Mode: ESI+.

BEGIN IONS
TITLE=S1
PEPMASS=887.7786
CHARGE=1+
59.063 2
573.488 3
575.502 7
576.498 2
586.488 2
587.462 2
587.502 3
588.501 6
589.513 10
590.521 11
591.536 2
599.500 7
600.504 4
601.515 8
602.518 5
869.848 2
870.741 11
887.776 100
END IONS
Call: Ion formula C55H103N2O6+; adduct and structure open. Another ion of the same compound would help confirm this. Confidence 0.94. Eluted at 10.1 min.
Peaks:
  887.776 C55H103N2O6+ (precursor)
  602.518 C38H68NO4+
  600.504 C38H66NO4+
  591.536 C38H71O4+
  589.513 C33H69N2O6+
  588.501 C37H66NO4+
  587.462 C37H63O5+
  576.498 C36H66NO4+

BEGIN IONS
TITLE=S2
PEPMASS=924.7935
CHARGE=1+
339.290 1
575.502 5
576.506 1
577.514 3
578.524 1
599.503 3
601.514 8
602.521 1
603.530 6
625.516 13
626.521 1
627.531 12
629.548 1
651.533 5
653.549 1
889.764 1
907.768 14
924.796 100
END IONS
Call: Lipid: TG 56:6 (C59H102O6, [M+NH4]+). Eluted at 10.3 min.
Peaks:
  924.796 C59H106NO6+ (precursor)
  907.768 C59H103O6+ (NH3 lost)
  889.764 C59H101O5+ (H2O + NH3 lost)
  653.549 C43H73O4+
  651.533 C43H71O4+
  629.548 C41H73O4+
  627.531 C41H71O4+
  625.516 C41H69O4+
  603.530 C39H71O4+
  601.514 C39H69O4+
  599.503 C39H67O4+
  577.514 C37H69O4+
  575.502 C37H67O4+
  339.290 C21H39O3+

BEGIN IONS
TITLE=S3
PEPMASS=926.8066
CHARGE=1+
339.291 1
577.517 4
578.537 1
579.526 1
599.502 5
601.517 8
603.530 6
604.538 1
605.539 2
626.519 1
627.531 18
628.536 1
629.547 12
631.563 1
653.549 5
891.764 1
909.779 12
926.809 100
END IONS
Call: Likely formula C59H104O6 ([M+NH4]+, ion C59H108NO6+). Class: Glycerolipids. Confidence 0.99. Eluted at 10.5 min.
Peaks:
  926.809 C59H108NO6+ (precursor)
  653.549 C43H73O4+
  631.563 C41H75O4+
  629.547 C41H73O4+
  627.531 C41H71O4+
  626.519 C40H68NO4+
  603.530 C39H71O4+
  601.517 C39H69O4+
  599.502 C39H67O4+
  577.517 C37H69O4+

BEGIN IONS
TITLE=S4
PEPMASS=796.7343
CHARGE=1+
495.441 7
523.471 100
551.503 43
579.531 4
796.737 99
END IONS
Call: Likely formula C49H94O6 ([M+NH4]+, ion C49H98NO6+). Class: Glycerolipids. Confidence 1.00. Eluted at 10.2 min.
Peaks:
  796.737 C49H98NO6+ (precursor)
  551.503 C35H67O4+
  523.471 C33H63O4+
  495.441 C31H59O4+

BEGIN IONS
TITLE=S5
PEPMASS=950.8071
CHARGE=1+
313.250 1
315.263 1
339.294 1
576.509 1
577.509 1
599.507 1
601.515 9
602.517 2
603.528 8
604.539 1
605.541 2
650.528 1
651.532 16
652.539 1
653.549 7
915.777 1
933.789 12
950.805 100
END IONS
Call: triacylglycerol; TG 58:7; C61H104O6; [M+NH4]+. Eluted at 10.3 min.
Peaks:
  933.789 C61H105O6+ (NH3 lost)
  915.777 C61H103O5+ (H2O + NH3 lost)
  653.549 C43H73O4+
  651.532 C43H71O4+
  601.515 C39H69O4+

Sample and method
Source: Homo sapiens
Method: positive ion mode
Dose: 1 uM
Material: white adipose tissue
Time: 7 days
Title: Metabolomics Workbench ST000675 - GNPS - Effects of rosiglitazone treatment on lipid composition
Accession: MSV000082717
